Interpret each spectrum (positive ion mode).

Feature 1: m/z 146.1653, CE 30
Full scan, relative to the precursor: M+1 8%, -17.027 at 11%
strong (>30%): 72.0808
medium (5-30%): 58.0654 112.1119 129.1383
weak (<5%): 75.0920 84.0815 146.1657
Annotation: [M+H]+, C7H19N3, NCCCCNCCCN, spermidine [level 2]. Class: Organic nitrogen compounds / Organonitrogen compounds. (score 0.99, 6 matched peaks). Eluted at 11.3 min.
Peak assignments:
- 58.0654 = C3H8N+ (C4H12N2 lost)
- 72.0808 = C4H10N+ (piece *CCCCN)
- 75.0920 = C3H11N2+ (C4H9N lost)
- 129.1383 = C7H17N2+ (NH3 lost)
- 146.1657 = C7H20N3+ (precursor)

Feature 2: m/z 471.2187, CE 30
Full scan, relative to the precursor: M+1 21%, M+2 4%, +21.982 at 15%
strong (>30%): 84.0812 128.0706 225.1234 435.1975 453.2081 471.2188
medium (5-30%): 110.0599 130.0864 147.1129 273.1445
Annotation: Ion formula C18H35N2O12+; adduct and structure open. Estimated probability 0.92. Eluted at 11.4 min.
Peak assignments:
- 84.0812 = C5H10N+
- 110.0599 = C6H8NO+
- 128.0706 = C6H10NO2+
- 130.0864 = C6H12NO2+
- 147.1129 = C6H15N2O2+
- 225.1234 = C11H17N2O3+
- 273.1445 = C12H21N2O5+ (C6H14O7 lost)
- 435.1975 = C18H31N2O10+ (2 H2O lost)
- 453.2081 = C18H33N2O11+ (H2O lost)
- 471.2188 = C18H35N2O12+ (precursor)

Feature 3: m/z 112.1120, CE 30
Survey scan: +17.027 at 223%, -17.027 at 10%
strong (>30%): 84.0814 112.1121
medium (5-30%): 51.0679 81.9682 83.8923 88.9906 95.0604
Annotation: Ion formula C7H14N+; adduct and structure open. May be an in-source fragment. Estimated probability 1.00. Eluted at 11.4 min.
Peak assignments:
- 84.0814 = C5H10N+ (C2H4 lost)
- 112.1121 = C7H14N+ (precursor)

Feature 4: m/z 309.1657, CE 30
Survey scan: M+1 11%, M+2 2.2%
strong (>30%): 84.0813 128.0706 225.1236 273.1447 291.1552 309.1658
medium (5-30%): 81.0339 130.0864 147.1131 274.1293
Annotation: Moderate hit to fructosyl-lysine, NC(CCCCNCC(=O)C(O)C(O)C(O)CO)C(=O)O; C12H24N2O7 as [M+H]+. The formula is firmer than the structure. (Organic acids and derivatives > Carboxylic acids and derivatives). Eluted at 11.4 min.
Peak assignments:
- 81.0339 = C5H5O+
- 84.0813 = C5H10N+
- 128.0706 = C6H10NO2+ (C6H15NO5 lost)
- 130.0864 = C6H12NO2+ (C6H13NO5 lost)
- 147.1131 = C6H15N2O2+ (C6H10O5 lost)
- 225.1236 = C11H17N2O3+ (CH8O4 lost)
- 273.1447 = C12H21N2O5+ (2 H2O lost)
- 291.1552 = C12H23N2O6+ (H2O lost)
- 309.1658 = C12H25N2O7+ (precursor)

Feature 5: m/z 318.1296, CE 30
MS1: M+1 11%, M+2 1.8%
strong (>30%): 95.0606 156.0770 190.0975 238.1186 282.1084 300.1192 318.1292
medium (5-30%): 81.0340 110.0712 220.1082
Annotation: Likely formula C12H19N3O7 ([M+H]+, ion C12H20N3O7+). Likely class: Carboxylic acids and derivatives. Estimated probability 0.99. Eluted at 11.3 min.
Peak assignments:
- 81.0340 = C5H5O+
- 95.0606 = C5H7N2+
- 110.0712 = C5H8N3+
- 156.0770 = C6H10N3O2+ (C6H10O5 lost)
- 190.0975 = C10H12N3O+ (C2H8O6 lost)
- 220.1082 = C11H14N3O2+ (CH6O5 lost)
- 238.1186 = C11H16N3O3+ (CH4O4 lost)
- 282.1084 = C12H16N3O5+ (2 H2O lost)
- 300.1192 = C12H18N3O6+ (H2O lost)
- 318.1292 = C12H20N3O7+ (precursor)
Chance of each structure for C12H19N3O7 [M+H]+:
- 0.20 <small>D</small>-Fructose-<small>L</small>-histidine, O=C(O)C(Cc1cnc[nH]1)NCC(=O)C(O)C(O)C(O)CO
- 0.12 N-(1-Deoxy-1-fructosyl)histidine, O=C(O)C(Cc1c[nH]cn1)NCC1(O)OC(CO)C(O)C1O
- 0.05 O=C(O)C(Cc1cnc[nH]1)NCC1(O)OCC(O)C(O)C1O
- 0.63 something else

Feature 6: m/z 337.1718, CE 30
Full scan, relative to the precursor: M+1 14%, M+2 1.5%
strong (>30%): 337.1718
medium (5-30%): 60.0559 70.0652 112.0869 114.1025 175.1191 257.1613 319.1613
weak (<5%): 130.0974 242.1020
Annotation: Ion formula C12H25N4O7+; adduct and structure open. Estimated probability 1.00. Eluted at 11.4 min.
Peak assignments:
- 70.0652 = C4H8N+
- 112.0869 = C5H10N3+
- 114.1025 = C5H12N3+
- 130.0974 = C5H12N3O+
- 175.1191 = C6H15N4O2+ (C6H10O5 lost)
- 242.1020 = C11H16NO5+ (CH9N3O2 lost)
- 257.1613 = C11H21N4O3+ (CH4O4 lost)
- 319.1613 = C12H23N4O6+ (H2O lost)
- 337.1718 = C12H25N4O7+ (precursor)

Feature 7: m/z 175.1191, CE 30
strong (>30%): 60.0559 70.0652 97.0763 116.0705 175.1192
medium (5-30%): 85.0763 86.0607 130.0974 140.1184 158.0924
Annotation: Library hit: Arginine; C6H14N4O2; [M+H]+; N=C(N)NCCCC(N)C(=O)O. Compound class: Organic acids and derivatives > Carboxylic acids and derivatives. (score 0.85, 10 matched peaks). Eluted at 11.3 min.
Peak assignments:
- 70.0652 = C4H8N+ (C2H7N3O2 lost)
- 97.0763 = C5H9N2+ (CH6N2O2 lost)
- 116.0705 = C5H10NO2+ (piece *CCCC(N)C(=O)O)
- 130.0974 = C5H12N3O+ (CH3NO lost)
- 158.0924 = C6H12N3O2+ (NH3 lost)
- 175.1192 = C6H15N4O2+ (precursor)

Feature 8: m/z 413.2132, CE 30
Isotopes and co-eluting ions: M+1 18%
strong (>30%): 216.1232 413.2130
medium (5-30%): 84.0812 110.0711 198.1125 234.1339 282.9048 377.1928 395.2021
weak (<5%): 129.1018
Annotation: Likely formula C16H32N2O10 ([M+H]+, ion C16H33N2O10+). Estimated probability 0.97. Eluted at 11.4 min.
Peak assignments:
- 84.0812 = C5H10N+
- 129.1018 = C6H13N2O+
- 198.1125 = C10H16NO3+
- 216.1232 = C10H18NO4+ (C6H15NO6 lost)
- 234.1339 = C10H20NO5+ (C6H13NO5 lost)
- 377.1928 = C16H29N2O8+ (2 H2O lost)
- 395.2021 = C16H31N2O9+ (H2O lost)
- 413.2130 = C16H33N2O10+ (precursor)

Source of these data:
Instrument: Thermo Q Exactive HF hybrid Orbitrap
This injection: run type: pooled QC; material: Feces; chromatography: HILIC; XBridge BEH Amide (100 x 2.1mm,2.5um)
Study: Short-term alterations in dietary amino acids override host genetic susceptibility and reveal mechanisms of Salmonella Typhimurium small intestine colonization
